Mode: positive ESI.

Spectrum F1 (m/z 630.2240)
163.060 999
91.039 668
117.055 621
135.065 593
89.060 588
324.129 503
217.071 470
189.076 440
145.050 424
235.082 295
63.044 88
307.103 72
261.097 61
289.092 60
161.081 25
Peaks explained: 163.060 C6H11O5+, 135.065 C5H11O4+, 117.055 C5H9O3+, 91.039 C3H7O3+. The ion is C24H40NO18+. Class: Carboxylic acids and derivatives. (p = 0.91). RT 334 s.

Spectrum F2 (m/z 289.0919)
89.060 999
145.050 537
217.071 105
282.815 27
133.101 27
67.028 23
Peaks explained: 145.050 C6H9O4+, 89.060 C4H9O2+. Best ion formula, uncertain: C12H17O8+. (p = 0.79). RT 334 s.

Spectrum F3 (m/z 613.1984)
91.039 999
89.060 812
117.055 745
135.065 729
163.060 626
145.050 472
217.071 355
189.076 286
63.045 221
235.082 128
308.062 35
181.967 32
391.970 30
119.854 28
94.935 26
Best ion formula, uncertain: C24H37O18+. (p = 0.80). RT 335 s.

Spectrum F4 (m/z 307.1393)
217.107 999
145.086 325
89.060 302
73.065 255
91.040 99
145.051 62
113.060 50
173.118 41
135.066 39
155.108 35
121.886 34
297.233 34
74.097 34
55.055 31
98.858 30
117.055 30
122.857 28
The ion is C13H23O8+. (p = 0.95). RT 343 s.

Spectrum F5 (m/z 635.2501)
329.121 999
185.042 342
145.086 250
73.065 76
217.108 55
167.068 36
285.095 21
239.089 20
The ion is C26H44NaO16+. (p = 0.94). RT 347 s.

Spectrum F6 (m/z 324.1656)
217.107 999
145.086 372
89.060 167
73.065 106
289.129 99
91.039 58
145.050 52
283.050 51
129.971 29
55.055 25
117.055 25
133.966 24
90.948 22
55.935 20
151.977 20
Fragments: 217.107 C10H17O5+, 145.086 C7H13O3+. Ion C13H26NO8+, likely [M+NH4]+ of C13H22O8; structure open. (p = 0.98). RT 349 s.

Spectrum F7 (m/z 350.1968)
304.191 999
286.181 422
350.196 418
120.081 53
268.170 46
Ion C19H28NO5+, likely [M+H]+ of C19H27NO5; structure open. Class: Carboxylic acids and derivatives. (p = 0.92). RT 354 s.

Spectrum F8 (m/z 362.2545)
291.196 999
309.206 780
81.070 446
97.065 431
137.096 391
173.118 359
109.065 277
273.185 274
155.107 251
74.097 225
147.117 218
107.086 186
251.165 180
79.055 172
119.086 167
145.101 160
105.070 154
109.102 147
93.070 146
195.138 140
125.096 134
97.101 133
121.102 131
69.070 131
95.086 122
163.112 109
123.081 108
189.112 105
The ion is C18H36NO6+. (p = 1.00). RT 383 s.

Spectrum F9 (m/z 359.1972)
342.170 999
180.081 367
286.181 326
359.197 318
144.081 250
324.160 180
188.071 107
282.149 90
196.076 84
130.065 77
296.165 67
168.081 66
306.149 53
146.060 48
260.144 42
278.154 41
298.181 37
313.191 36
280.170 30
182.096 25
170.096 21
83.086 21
Fragments: 342.170 C20H24NO4+, 286.181 C18H24NO2+, 180.081 C13H10N+, 144.081 C10H10N+. Ion C20H27N2O4+, likely [M+H]+ of C20H26N2O4; structure open. (p = 0.87). RT 385 s.
Ranked candidates for C20H26N2O4 [M+H]+: O=C(O)CCCCCCCC1NC(C(=O)O)Cc2c1[nH]c1ccccc21 (in silico), p=0.17; other, p=0.83

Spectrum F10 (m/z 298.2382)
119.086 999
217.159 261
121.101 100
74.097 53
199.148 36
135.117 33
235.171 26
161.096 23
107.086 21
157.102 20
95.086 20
Best ion formula, uncertain: C17H32NO3+. (p = 0.84). RT 392 s.

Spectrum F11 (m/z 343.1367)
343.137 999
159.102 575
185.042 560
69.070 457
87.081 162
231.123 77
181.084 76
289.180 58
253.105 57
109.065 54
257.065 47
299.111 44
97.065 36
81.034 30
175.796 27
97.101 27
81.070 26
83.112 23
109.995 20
Ion C14H24NaO8+, likely [M+Na]+ of C14H24O8; structure open. (p = 0.96). RT 393 s.

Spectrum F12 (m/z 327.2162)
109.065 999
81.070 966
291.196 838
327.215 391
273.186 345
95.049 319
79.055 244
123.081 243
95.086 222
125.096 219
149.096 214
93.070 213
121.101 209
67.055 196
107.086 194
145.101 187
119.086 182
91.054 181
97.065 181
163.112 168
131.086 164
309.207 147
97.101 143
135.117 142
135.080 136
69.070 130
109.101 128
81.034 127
Assigned ions: 109.065 C7H9O+, 81.070 C6H9+. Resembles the [M+H-H2O]+ spectrum of FA 18:3;O2 (m/z 293.2111); the precursor differs by +H2O2. 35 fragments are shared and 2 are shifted. Ion formula C18H31O5+. Most simply two hydroxyls across a double bond, position undetermined. The scaffold is a hypothesis. RT 407 s.

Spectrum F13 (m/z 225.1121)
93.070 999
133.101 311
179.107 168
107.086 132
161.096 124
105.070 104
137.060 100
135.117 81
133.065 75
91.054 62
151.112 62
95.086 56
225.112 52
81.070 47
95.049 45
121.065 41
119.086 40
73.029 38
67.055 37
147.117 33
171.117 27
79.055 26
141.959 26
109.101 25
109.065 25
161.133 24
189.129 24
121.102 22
Main product ions: 179.107 C11H15O2+, 161.096 C11H13O+, 133.101 C10H13+, 107.086 C8H11+, 105.070 C8H9+, 93.070 C7H9+. The ion is C12H17O4+. (p = 1.00). RT 408 s.

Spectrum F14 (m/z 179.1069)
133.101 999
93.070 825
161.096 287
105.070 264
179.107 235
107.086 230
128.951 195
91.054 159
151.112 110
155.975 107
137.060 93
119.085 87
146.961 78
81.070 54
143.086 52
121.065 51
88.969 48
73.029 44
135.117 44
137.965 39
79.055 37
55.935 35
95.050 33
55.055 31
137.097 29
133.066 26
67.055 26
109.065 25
Main product ions: 161.096 C11H13O+, 133.101 C10H13+, 107.086 C8H11+, 105.070 C8H9+, 93.070 C7H9+, 91.054 C7H7+. The ion is C11H15O2+. (p = 1.00). RT 410 s.

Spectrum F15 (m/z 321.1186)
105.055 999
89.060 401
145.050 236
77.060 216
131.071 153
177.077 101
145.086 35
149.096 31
Best ion formula, uncertain: C13H21O9+. (p = 0.57). RT 426 s.
Ranked candidates for C13H20O9 [M+H]+: COC(=O)C(C)OC(=O)C(C)OC(=O)C(C)OC(=O)C(C)O (in silico), p=0.13; other, p=0.87

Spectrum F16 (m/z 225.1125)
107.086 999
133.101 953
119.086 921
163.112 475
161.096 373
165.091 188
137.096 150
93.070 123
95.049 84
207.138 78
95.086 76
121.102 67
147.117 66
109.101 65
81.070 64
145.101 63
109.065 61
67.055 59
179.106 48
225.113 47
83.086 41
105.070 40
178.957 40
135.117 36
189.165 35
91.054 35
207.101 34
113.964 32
Fragments: 165.091 C10H13O2+, 163.112 C11H15O+, 161.096 C11H13O+, 133.101 C10H13+, 119.086 C9H11+, 107.086 C8H11+. Ion C12H17O4+, likely [M+H]+ of C12H16O4; structure open. (p = 0.80). RT 431 s.

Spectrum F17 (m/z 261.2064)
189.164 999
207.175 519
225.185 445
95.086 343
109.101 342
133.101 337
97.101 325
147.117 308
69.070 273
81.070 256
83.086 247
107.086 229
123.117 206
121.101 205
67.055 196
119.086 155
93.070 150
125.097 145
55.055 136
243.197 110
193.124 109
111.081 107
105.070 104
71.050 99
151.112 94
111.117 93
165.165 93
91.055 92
Ion C14H29O4+, likely [M+H]+ of C14H28O4; structure open. (p = 0.99). RT 435 s.

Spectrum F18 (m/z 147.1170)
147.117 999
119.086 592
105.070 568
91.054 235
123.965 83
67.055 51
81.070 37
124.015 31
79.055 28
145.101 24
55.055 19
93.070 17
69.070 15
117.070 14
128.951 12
Assigned ions: 119.086 C9H11+, 105.070 C8H9+, 91.054 C7H7+. The ion is C11H15+. May be an in-source fragment. (p = 1.00). RT 442 s.

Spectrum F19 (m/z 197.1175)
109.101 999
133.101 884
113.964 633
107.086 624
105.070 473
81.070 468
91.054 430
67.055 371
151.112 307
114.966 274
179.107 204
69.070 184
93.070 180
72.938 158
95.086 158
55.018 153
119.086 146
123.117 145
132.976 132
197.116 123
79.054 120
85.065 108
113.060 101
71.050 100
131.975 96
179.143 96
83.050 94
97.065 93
The ion is C11H17O3+. (p = 1.00). RT 444 s.
Ranked candidates for C11H16O3 [M+H]+: Loliolide, CC1(C)CC(O)CC2(C)OC(=O)C=C12, p=0.26; 1-oxacyclododec-9-ene-2,12-dione, O=C1CC=CCCCCCCC(=O)O1, p=0.04; other, p=0.70

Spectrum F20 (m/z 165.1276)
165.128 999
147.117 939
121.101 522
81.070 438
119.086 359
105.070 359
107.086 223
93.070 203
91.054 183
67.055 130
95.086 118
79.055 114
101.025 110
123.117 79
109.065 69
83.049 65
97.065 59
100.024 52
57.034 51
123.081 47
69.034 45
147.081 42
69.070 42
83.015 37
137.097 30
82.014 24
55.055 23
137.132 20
Fragment formulas: 147.117 C11H15+, 81.070 C6H9+. The ion is C11H17O+. Class: Organooxygen compounds. May be an in-source fragment. (p = 1.00). RT 448 s.

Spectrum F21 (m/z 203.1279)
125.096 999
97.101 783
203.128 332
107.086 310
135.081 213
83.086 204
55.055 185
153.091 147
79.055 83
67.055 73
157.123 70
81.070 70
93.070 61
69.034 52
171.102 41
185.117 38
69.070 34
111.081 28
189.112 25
Peaks explained: 135.081 C9H11O+, 125.096 C8H13O+, 107.086 C8H11+, 97.101 C7H13+. The ion is C10H19O4+. (p = 1.00). RT 451 s.

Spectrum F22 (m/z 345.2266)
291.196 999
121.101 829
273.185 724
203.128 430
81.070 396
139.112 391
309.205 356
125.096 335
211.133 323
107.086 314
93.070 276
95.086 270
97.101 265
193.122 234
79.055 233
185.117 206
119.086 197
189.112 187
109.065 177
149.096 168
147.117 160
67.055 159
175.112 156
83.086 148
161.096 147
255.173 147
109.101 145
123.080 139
Ion C18H33O6+, likely [M+H]+ of C18H32O6; structure open. (p = 0.98). RT 460 s.
Ranked candidates for C18H32O6 [M+H]+: delta14-9-PhytoF, CCC(O)C=CC(O)C1CC(O)C(CCCCCCCC(=O)O)O1, p=0.13; FA 18:2+4O, CCC(O)C1CC(O)C(C=CC(O)CCCCCCCC(=O)O)O1, p=0.08; delta10-13-PhytoF, CCC1OC(C(O)C=CC(O)CCCCCCCC(=O)O)CC1O, p=0.06; delta14-10-PhytoF, CCC(O)C=CC1OC(C(O)CCCCCCCC(=O)O)CC1O, p=0.04; other, p=0.69

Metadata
Instrument: Q Exactive
Method: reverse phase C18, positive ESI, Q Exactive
Material: Pickles
Extract: methanol-water 1:1
Dataset: Burger ingredients common human diet
Accession: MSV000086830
